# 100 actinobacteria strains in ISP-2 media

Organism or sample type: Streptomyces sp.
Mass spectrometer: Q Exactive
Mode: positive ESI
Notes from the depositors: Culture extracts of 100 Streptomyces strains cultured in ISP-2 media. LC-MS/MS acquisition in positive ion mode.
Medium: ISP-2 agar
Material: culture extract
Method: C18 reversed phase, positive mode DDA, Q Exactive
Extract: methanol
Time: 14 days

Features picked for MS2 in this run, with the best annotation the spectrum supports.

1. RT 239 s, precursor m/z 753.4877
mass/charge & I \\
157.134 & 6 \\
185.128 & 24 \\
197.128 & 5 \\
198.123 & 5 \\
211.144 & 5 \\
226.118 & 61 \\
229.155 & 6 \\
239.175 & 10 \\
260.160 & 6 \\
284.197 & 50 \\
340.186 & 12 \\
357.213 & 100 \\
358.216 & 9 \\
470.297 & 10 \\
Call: Not annotated.

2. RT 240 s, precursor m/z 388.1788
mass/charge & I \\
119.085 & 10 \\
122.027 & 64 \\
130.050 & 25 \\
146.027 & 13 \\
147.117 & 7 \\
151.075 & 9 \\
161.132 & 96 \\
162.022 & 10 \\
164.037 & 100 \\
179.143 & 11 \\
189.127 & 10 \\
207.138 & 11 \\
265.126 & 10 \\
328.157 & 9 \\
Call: C18H30NO6S+; most likely C18H29NO6S as [M+H]+. No structure assigned. Estimated probability 0.98.
Peaks:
119.085 C9H11+
122.027 C3H8NO2S+
130.050 C5H8NO3+
146.027 C5H8NO2S+
147.117 C11H15+
151.075 C9H11O2+
161.132 C12H17+
162.022 C5H8NO3S+
164.037 C5H10NO3S+
179.143 C12H19O+
189.127 C13H17O+ (C5H13NO5S lost)
207.138 C13H19O2+ (C5H11NO4S lost)
265.126 C15H21O2S+ (C3H9NO4 lost)
328.157 C16H26NO4S+ (C2H4O2 lost)

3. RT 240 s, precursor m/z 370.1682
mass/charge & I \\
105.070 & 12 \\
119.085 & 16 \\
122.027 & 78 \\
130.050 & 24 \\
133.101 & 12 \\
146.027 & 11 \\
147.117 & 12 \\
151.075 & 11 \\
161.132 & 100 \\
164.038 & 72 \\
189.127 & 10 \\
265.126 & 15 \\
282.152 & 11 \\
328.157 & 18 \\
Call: C18H28NO5S+; most likely C18H27NO5S as [M+H]+. No structure assigned. Likely class: Carboxylic acids and derivatives. Estimated probability 0.98.
Peaks:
105.070 C8H9+
119.085 C9H11+
122.027 C3H8NO2S+
130.050 C5H8NO3+
133.101 C10H13+
146.027 C5H8NO2S+
147.117 C11H15+
151.075 C9H11O2+
161.132 C12H17+
164.038 C5H10NO3S+
189.127 C13H17O+ (C5H11NO4S lost)
265.126 C15H21O2S+ (C3H7NO3 lost)
282.152 C15H24NO2S+ (C3H4O3 lost)
328.157 C16H26NO4S+ (C2H2O lost)

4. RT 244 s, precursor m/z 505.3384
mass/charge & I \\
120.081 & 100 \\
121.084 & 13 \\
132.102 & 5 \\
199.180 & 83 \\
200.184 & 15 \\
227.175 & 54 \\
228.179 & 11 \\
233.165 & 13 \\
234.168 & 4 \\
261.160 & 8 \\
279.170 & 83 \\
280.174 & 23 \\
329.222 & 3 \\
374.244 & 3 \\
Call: C27H45N4O5+; most likely C27H44N4O5 as [M+H]+. No structure assigned. Estimated probability 1.00.
Peaks:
120.081 C8H10N+
132.102 C6H14NO2+
199.180 C11H23N2O+
227.175 C12H23N2O2+
233.165 C14H21N2O+
261.160 C15H21N2O2+
279.170 C15H23N2O3+

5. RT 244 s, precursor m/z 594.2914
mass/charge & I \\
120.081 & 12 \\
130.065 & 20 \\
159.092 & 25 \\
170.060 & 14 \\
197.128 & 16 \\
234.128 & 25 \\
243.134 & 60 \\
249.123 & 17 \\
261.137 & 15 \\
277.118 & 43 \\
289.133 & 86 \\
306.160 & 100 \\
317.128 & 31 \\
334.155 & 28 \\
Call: Composition C31H40N5O7+; not identified further. Estimated probability 0.99.
Peaks:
120.081 C8H10N+
130.065 C9H8N+
159.092 C10H11N2+
170.060 C11H8NO+
197.128 C10H17N2O2+
234.128 C17H16N+
243.134 C11H19N2O4+
249.123 C13H17N2O3+
261.137 C18H17N2+
277.118 C14H17N2O4+
289.133 C19H17N2O+
306.160 C19H20N3O+
317.128 C20H17N2O2+
334.155 C20H20N3O2+

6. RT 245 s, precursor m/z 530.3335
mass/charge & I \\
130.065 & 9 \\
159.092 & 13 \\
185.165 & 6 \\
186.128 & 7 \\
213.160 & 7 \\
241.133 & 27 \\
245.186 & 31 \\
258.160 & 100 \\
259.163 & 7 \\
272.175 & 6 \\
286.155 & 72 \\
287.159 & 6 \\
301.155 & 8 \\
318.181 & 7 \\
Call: C28H44N5O5+; most likely C28H43N5O5 as [M+H]+. No structure assigned. Estimated probability 1.00.
Peaks:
130.065 C9H8N+
159.092 C10H11N2+
185.165 C10H21N2O+
186.128 C13H16N+
213.160 C11H21N2O2+
241.133 C15H17N2O+
245.186 C12H25N2O3+
258.160 C15H20N3O+
272.175 C16H22N3O+
286.155 C16H20N3O2+
301.155 C17H21N2O3+
318.181 C17H24N3O3+

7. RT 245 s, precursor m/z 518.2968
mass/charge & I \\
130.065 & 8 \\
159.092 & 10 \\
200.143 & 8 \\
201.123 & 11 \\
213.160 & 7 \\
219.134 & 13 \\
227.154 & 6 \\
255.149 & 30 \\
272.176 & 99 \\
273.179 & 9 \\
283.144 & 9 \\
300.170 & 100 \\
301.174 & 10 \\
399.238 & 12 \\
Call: C26H40N5O6+; most likely C26H39N5O6 as [M+H]+. No structure assigned. Estimated probability 1.00.
Peaks:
130.065 C9H8N+
159.092 C10H11N2+
200.143 C14H18N+
201.123 C9H17N2O3+
213.160 C11H21N2O2+
219.134 C9H19N2O4+
227.154 C15H19N2+
255.149 C16H19N2O+
272.176 C16H22N3O+
283.144 C17H19N2O2+
300.170 C17H22N3O2+
399.238 C22H31N4O3+ (C4H9NO3 lost)

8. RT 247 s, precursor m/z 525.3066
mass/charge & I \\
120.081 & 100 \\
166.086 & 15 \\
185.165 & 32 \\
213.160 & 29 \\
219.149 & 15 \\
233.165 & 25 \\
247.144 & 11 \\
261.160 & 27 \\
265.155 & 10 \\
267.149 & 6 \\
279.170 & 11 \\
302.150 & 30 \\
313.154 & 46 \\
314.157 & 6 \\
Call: C29H41N4O5+; most likely C29H40N4O5 as [M+H]+. No structure assigned. Estimated probability 1.00.
Peaks:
120.081 C8H10N+
166.086 C9H12NO2+
185.165 C10H21N2O+
213.160 C11H21N2O2+
219.149 C13H19N2O+
233.165 C14H21N2O+
247.144 C14H19N2O2+
261.160 C15H21N2O2+
265.155 C14H21N2O3+
267.149 C17H19N2O+
279.170 C15H23N2O3+
302.150 C16H20N3O3+
313.154 C18H21N2O3+
Candidates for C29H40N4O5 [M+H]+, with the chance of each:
CC(C)CC(N)C(=O)NC(C(=O)NC(Cc1ccccc1)C(=O)NC(Cc1ccccc1)C(=O)O)C(C)C (in silico), p=7%
CC(C)CC(NC(=O)C(N)C(C)C)C(=O)NC(Cc1ccccc1)C(=O)NC(Cc1ccccc1)C(=O)O (in silico), p=3%
CCC(C)C(N)C(=O)NC(C(=O)NC(Cc1ccccc1)C(=O)NC(Cc1ccccc1)C(=O)O)C(C)C (in silico), p=3%
other, p=87%

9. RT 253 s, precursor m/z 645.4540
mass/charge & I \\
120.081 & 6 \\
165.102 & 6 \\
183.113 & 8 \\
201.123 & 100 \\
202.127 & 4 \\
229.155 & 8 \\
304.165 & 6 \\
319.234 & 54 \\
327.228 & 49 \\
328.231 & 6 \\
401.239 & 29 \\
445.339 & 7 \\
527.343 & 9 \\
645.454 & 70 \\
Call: Level 3: related to the [M+H]+ ion of a known compound, CCCCCCCCCCCCCC(=O)N(O)CCCCCNC(=O)CCC(=O)N(O)CCCCCNC(=O)CCC(=O)N(O)CCCCCN, with -C6H12 (-84.0939 Da). Likely C31H60N6O8, observed as [M+H]+. Suggests C6H12 fewer (shorter chain). Treat the relationship as a lead only.
Peaks:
165.102 C9H13N2O+
183.113 C9H15N2O2+
201.123 C9H17N2O3+
401.239 C18H33N4O6+
527.343 C26H47N4O7+ (C5H14N2O lost)
645.454 precursor

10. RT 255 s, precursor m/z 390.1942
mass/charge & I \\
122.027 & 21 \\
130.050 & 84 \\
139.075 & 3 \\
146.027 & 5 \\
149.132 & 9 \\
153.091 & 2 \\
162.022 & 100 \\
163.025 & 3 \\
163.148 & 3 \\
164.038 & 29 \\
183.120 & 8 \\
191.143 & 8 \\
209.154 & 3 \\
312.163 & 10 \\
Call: C18H32NO6S+; most likely C18H31NO6S as [M+H]+. No structure assigned. Estimated probability 0.95.
Peaks:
122.027 C3H8NO2S+
130.050 C5H8NO3+
146.027 C5H8NO2S+
149.132 C11H17+
162.022 C5H8NO3S+
164.038 C5H10NO3S+
183.120 C11H19S+
191.143 C13H19O+ (C5H13NO5S lost)
312.163 C16H26NO3S+ (C2H6O3 lost)

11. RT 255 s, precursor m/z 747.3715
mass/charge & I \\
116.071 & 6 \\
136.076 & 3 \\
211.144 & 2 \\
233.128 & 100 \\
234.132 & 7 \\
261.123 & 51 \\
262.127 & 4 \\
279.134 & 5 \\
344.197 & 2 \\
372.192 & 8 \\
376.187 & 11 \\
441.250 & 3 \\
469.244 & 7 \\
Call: C39H51N6O9+; most likely C39H50N6O9 as [M+H]+. No structure assigned. Estimated probability 0.96.
Peaks:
116.071 C5H10NO2+
233.128 C13H17N2O2+
261.123 C14H17N2O3+
372.192 C20H26N3O4+
376.187 C19H26N3O5+

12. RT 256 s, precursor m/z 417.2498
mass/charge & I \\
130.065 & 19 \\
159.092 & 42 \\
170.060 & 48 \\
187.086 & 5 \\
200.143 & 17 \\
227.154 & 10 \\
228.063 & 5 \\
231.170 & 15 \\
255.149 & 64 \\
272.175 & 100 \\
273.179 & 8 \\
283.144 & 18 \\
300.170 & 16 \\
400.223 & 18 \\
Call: C22H33N4O4+; most likely C22H32N4O4 as [M+H]+. No structure assigned. Estimated probability 1.00.
Peaks:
130.065 C9H8N+
159.092 C10H11N2+
170.060 C11H8NO+
187.086 C11H11N2O+
200.143 C14H18N+
227.154 C15H19N2+ (C7H14N2O4 lost)
231.170 C11H23N2O3+ (C11H10N2O lost)
255.149 C16H19N2O+ (C6H14N2O3 lost)
272.175 C16H22N3O+ (C6H11NO3 lost)
283.144 C17H19N2O2+ (C5H14N2O2 lost)
300.170 C17H22N3O2+ (C5H11NO2 lost)
400.223 C22H30N3O4+ (NH3 lost)

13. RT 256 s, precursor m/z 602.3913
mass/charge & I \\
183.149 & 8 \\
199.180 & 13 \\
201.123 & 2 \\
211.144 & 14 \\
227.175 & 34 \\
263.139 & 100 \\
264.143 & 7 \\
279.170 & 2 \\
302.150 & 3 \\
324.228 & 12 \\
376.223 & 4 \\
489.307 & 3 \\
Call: C32H52N5O6+; most likely C32H51N5O6 as [M+H]+. No structure assigned. Estimated probability 0.91.
Peaks:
183.149 C10H19N2O+
199.180 C11H23N2O+
211.144 C11H19N2O2+
227.175 C12H23N2O2+
263.139 C14H19N2O3+
324.228 C17H30N3O3+
376.223 C20H30N3O4+
Candidates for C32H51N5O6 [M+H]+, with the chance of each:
CCC(C)C(N)C(=O)NC(C(=O)NC(C(=O)N1CCCC1C(=O)NC(Cc1ccccc1)C(=O)O)C(C)CC)C(C)CC (in silico), p=11%
other, p=89%

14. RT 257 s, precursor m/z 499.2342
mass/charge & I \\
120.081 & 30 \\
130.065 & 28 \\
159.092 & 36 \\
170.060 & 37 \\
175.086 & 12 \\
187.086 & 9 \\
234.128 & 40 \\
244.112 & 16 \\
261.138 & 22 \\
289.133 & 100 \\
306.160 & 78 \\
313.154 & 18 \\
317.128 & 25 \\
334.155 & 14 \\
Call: C29H31N4O4+; most likely C29H30N4O4 as [M+H]+. No structure assigned. Estimated probability 0.98.
Peaks:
120.081 C8H10N+
130.065 C9H8N+
159.092 C10H11N2+
170.060 C11H8NO+
175.086 C10H11N2O+
187.086 C11H11N2O+
234.128 C17H16N+
244.112 C18H14N+
261.138 C18H17N2+
289.133 C19H17N2O+
306.160 C19H20N3O+ (C10H11NO3 lost)
313.154 C18H21N2O3+ (C11H10N2O lost)
317.128 C20H17N2O2+ (C9H14N2O2 lost)
334.155 C20H20N3O2+ (C9H11NO2 lost)
Candidates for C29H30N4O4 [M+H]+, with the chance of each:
NC(Cc1c[nH]c2ccccc12)C(=O)NC(Cc1ccccc1)C(=O)NC(Cc1ccccc1)C(=O)O, p=50%
other, p=50%

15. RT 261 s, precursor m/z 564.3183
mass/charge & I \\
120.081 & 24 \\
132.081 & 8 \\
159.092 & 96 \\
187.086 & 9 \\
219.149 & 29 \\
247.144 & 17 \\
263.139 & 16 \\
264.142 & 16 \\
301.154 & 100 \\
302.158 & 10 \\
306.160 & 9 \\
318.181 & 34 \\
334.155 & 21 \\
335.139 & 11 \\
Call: C31H42N5O5+; most likely C31H41N5O5 as [M+H]+. No structure assigned. Likely class: Polypeptides. Estimated probability 0.96.
Peaks:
120.081 C8H10N+
132.081 C9H10N+
159.092 C10H11N2+
187.086 C11H11N2O+
219.149 C13H19N2O+
247.144 C14H19N2O2+
263.139 C14H19N2O3+
301.154 C17H21N2O3+
306.160 C19H20N3O+
318.181 C17H24N3O3+
334.155 C20H20N3O2+
335.139 C20H19N2O3+
Candidates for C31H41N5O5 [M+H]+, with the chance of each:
CC(C)CC(NC(=O)C(Cc1c[nH]c2ccccc12)NC(=O)C(Cc1ccccc1)NC(=O)C(N)C(C)C)C(=O)O (in silico), p=4%
CCC(C)C(NC(=O)C(Cc1c[nH]c2ccccc12)NC(=O)C(Cc1ccccc1)NC(=O)C(N)C(C)C)C(=O)O (in silico), p=3%
CCC(C)C(NC(=O)C(Cc1c[nH]c2ccccc12)NC(=O)C(NC(=O)C(N)Cc1ccccc1)C(C)C)C(=O)O (in silico), p=3%
other, p=90%

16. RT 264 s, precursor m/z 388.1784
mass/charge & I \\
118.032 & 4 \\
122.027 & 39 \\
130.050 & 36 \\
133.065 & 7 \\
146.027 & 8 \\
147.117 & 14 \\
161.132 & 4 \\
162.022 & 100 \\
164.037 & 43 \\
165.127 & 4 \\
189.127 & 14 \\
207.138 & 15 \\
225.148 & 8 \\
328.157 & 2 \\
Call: Composition C18H30NO6S+; not identified further. Estimated probability 1.00.
Peaks:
118.032 C4H8NOS+
122.027 C3H8NO2S+
130.050 C5H8NO3+
133.065 C9H9O+
146.027 C5H8NO2S+
147.117 C11H15+
162.022 C5H8NO3S+
164.037 C5H10NO3S+
165.127 C11H17O+
189.127 C13H17O+ (C5H13NO5S lost)
207.138 C13H19O2+ (C5H11NO4S lost)
225.148 C13H21O3+ (C5H9NO3S lost)

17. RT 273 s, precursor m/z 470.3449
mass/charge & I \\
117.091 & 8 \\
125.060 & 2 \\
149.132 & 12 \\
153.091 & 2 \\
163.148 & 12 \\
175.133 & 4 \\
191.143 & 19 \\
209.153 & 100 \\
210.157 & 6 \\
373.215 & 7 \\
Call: C26H48NO6+; most likely C26H44O6 as [M+NH4]+. No structure assigned. Estimated probability 0.92.
Peaks:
117.091 C6H13O2+
149.132 C11H17+
163.148 C12H19+
191.143 C13H19O+
209.153 C13H21O2+

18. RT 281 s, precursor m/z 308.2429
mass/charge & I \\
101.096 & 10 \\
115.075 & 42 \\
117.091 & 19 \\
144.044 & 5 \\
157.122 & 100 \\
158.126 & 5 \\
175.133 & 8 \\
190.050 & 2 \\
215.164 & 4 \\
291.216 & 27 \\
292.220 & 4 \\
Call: C15H34NO5+; most likely C15H30O5 as [M+NH4]+. No structure assigned. Estimated probability 0.98.
Peaks:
101.096 C6H13O+
115.075 C6H11O2+ (C9H23NO3 lost)
117.091 C6H13O2+ (C9H21NO3 lost)
157.122 C9H17O2+ (C6H17NO3 lost)
175.133 C9H19O3+ (C6H15NO2 lost)
291.216 C15H31O5+ (NH3 lost)

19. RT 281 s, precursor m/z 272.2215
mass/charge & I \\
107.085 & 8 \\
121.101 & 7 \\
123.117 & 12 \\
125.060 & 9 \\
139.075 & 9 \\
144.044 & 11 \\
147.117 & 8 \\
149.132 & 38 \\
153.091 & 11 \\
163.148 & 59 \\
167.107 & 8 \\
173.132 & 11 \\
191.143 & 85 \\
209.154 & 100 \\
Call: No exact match. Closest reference: 2-(6-hydroxy-6-methyloctyl)-2H-furan-5-one, CCC(C)(O)CCCCCC1C=CC(=O)O1 ([M+NH4]+ 244.1907), shifted by +28.0313 (+C2H4). That gives C15H26O3 ([M+NH4]+). The formula is firmer than the structure.
Peaks:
107.085 C8H11+ (C7H19NO3 lost)
121.101 C9H13+ (C6H17NO3 lost)
123.117 C9H15+ (C6H15NO3 lost)
125.060 C7H9O2+ (C8H21NO lost)
139.075 C8H11O2+ (C7H19NO lost)
147.117 C11H15+ (C4H15NO3 lost)
149.132 C11H17+ (C4H13NO3 lost)
163.148 C12H19+ (C3H11NO3 lost)
173.132 C13H17+ (C2H13NO3 lost)
191.143 C13H19O+ (C2H11NO2 lost)
209.154 C13H21O2+ (C2H9NO lost)

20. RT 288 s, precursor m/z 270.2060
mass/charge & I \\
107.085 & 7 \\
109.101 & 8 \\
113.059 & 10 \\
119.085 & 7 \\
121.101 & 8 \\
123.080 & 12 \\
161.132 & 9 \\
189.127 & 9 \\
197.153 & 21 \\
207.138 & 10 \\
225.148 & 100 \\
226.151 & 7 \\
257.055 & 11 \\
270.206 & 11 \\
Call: Composition C15H28NO3+; not identified further. Estimated probability 0.97.
Peaks:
107.085 C8H11+ (C7H17NO3 lost)
109.101 C8H13+ (C7H15NO3 lost)
113.059 C6H9O2+ (C9H19NO lost)
119.085 C9H11+ (C6H17NO3 lost)
121.101 C9H13+ (C6H15NO3 lost)
123.080 C8H11O+ (C7H17NO2 lost)
161.132 C12H17+ (C3H11NO3 lost)
189.127 C13H17O+ (C2H11NO2 lost)
197.153 C12H21O2+ (C3H7NO lost)
207.138 C13H19O2+ (C2H9NO lost)
225.148 C13H21O3+ (C2H7N lost)
270.206 precursor

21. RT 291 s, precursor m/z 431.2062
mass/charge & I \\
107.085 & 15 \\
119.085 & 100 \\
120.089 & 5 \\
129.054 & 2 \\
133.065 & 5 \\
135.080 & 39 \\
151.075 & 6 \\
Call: Composition C24H31O7+; not identified further. Estimated probability 0.98.
Peaks:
107.085 C8H11+
119.085 C9H11+
133.065 C9H9O+
135.080 C9H11O+
151.075 C9H11O2+

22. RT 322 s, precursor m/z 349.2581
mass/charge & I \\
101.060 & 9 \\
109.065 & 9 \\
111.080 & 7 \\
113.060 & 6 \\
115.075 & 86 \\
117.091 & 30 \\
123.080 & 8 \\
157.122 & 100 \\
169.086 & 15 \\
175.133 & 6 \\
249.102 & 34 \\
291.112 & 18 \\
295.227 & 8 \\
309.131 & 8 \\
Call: Composition C18H37O6+; not identified further. Estimated probability 0.99.
Peaks:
101.060 C5H9O2+
109.065 C7H9O+
111.080 C7H11O+
113.060 C6H9O2+
115.075 C6H11O2+
117.091 C6H13O2+
123.080 C8H11O+
157.122 C9H17O2+ (C9H20O4 lost)
169.086 C9H13O3+ (C9H24O3 lost)
175.133 C9H19O3+ (C9H18O3 lost)
295.227 C18H31O3+ (3 H2O lost)

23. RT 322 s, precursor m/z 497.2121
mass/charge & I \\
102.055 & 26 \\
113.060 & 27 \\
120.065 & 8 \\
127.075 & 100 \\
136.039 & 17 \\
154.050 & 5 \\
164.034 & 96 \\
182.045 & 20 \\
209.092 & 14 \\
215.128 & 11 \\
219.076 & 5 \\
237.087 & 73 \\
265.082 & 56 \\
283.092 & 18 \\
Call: C23H33N2O10+; most likely C23H32N2O10 as [M+H]+. No structure assigned. Likely class: Benzene and substituted derivatives. Estimated probability 0.96.
Peaks:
102.055 C4H8NO2+
113.060 C6H9O2+
120.065 C4H10NO3+
127.075 C7H11O2+
136.039 C7H6NO2+
154.050 C7H8NO3+
164.034 C8H6NO3+
182.045 C8H8NO4+
209.092 C10H13N2O3+
215.128 C11H19O4+
219.076 C11H11N2O3+
237.087 C11H13N2O4+
265.082 C12H13N2O5+
283.092 C12H15N2O6+

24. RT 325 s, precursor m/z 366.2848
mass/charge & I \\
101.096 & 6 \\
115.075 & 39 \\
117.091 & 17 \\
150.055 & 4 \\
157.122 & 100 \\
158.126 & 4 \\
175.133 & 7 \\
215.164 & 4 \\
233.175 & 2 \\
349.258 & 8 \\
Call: C18H40NO6+; most likely C18H36O6 as [M+NH4]+. No structure assigned. Estimated probability 0.99.
Peaks:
101.096 C6H13O+
115.075 C6H11O2+
117.091 C6H13O2+
157.122 C9H17O2+
175.133 C9H19O3+ (C9H21NO3 lost)
349.258 C18H37O6+ (NH3 lost)
Candidates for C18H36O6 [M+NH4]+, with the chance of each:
1,5,9,13,17,21-hexaoxacyclotetracosane, C1COCCCOCCCOCCCOCCCOCCCOC1, p=8%
CC1COC(C)COC(C)COC(C)COC(C)COC(C)CO1, p=8%
other, p=84%

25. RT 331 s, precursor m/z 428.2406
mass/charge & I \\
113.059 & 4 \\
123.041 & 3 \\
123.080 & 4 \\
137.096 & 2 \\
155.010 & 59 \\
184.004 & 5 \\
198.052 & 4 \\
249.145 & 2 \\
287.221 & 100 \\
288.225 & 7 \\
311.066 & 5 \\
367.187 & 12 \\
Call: Composition C18H39NO8P+; not identified further. Estimated probability 0.99.
Peaks:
123.080 C8H11O+
155.010 C3H8O5P+
287.221 C16H31O4+ (C2H8NO4P lost)
367.187 C16H32O7P+ (C2H7NO lost)

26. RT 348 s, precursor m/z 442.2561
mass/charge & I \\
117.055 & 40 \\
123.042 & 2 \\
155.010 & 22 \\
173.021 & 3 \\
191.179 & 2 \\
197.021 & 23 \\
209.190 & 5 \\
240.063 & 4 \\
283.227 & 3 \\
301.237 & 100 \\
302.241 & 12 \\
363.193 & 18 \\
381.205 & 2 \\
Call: Composition C19H41NO8P+; not identified further. Likely class: Glycerophospholipids. Estimated probability 1.00.
Peaks:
117.055 C5H9O3+
155.010 C3H8O5P+
197.021 C5H10O6P+
209.190 C14H25O+
301.237 C17H33O4+ (C2H8NO4P lost)
363.193 C17H32O6P+ (C2H9NO2 lost)

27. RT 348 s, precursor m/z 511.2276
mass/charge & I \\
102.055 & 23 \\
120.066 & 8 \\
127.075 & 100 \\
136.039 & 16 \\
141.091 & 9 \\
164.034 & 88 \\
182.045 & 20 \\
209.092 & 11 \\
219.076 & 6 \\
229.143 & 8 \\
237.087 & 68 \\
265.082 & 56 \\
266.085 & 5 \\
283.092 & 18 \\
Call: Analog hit: 2-ethyl-4-[(z)-2-[(3-formamido-2-hydroxybenzoyl)amino]but-2-enoyl]oxy-3-(2-methylbutanoyloxy)pentanoic acid | CC=C(NC(=O)c1cccc(NC=O)c1O)C(=O)OC(C)C(OC(=O)C(C)CC)C(CC)C(=O)O | [M+H]+ | delta +18.0106 | +H2O. That gives C24H35N2O10+. Probably water added: a hydrated form, or a less dehydrated ion of the same compound; the site is not known. The scaffold is a hypothesis.
Peaks:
127.075 C7H11O2+
136.039 C7H6NO2+
164.034 C8H6NO3+
182.045 C8H8NO4+
219.076 C11H11N2O3+
229.143 C12H21O4+
237.087 C11H13N2O4+
265.082 C12H13N2O5+
283.092 C12H15N2O6+

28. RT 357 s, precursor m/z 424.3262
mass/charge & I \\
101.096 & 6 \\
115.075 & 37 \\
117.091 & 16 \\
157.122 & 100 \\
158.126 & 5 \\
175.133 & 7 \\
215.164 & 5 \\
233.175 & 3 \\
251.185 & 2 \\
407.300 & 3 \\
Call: C21H46NO7+; most likely C21H42O7 as [M+NH4]+. No structure assigned. Estimated probability 0.99.
Peaks:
101.096 C6H13O+
115.075 C6H11O2+
117.091 C6H13O2+
157.122 C9H17O2+
175.133 C9H19O3+
215.164 C12H23O3+
Candidates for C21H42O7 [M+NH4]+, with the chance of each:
C=CCOCC(C)OCC(C)OCC(C)OCC(C)OCC(C)OCC(C)O, p=46%
other, p=54%

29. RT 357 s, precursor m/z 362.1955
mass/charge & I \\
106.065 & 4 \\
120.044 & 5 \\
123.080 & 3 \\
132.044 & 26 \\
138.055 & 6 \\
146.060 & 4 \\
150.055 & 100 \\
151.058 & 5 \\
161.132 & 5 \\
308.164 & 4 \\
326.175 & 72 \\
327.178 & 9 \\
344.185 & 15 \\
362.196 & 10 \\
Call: C20H28NO5+; most likely C20H27NO5 as [M+H]+. No structure assigned. Estimated probability 0.82.
Peaks:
120.044 C7H6NO+
132.044 C8H6NO+
138.055 C7H8NO2+
146.060 C9H8NO+
150.055 C8H8NO2+
161.132 C12H17+
326.175 C20H24NO3+ (2 H2O lost)
344.185 C20H26NO4+ (H2O lost)
362.196 precursor

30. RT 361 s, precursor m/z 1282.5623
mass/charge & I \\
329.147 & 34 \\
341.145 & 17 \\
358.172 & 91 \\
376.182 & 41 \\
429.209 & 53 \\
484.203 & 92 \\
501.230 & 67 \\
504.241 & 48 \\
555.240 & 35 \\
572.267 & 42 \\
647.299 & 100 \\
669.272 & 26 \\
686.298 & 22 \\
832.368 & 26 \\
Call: Not annotated.

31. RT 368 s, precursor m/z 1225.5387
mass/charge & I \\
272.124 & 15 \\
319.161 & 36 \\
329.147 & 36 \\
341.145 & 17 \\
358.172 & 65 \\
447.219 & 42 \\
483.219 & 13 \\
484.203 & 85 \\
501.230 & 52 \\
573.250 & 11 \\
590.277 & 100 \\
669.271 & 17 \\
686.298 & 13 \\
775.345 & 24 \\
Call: Unknown.

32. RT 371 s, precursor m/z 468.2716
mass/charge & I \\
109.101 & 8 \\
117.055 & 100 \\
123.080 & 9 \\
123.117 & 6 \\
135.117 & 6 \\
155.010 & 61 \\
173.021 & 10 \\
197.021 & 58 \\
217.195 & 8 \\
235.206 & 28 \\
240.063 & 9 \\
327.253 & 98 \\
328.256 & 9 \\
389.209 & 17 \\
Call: Composition C21H43NO8P+; not identified further. Estimated probability 1.00.
Peaks:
109.101 C8H13+
117.055 C5H9O3+
123.080 C8H11O+
123.117 C9H15+
135.117 C10H15+
155.010 C3H8O5P+
173.021 C3H10O6P+
197.021 C5H10O6P+
217.195 C16H25+
235.206 C16H27O+
240.063 C7H15NO6P+
327.253 C19H35O4+ (C2H8NO4P lost)
389.209 C19H34O6P+ (C2H9NO2 lost)

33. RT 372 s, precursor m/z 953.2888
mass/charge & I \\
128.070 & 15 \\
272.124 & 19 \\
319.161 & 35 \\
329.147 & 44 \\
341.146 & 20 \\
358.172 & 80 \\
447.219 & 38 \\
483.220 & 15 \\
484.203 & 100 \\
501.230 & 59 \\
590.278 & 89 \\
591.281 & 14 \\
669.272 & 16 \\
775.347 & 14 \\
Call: Unassigned.
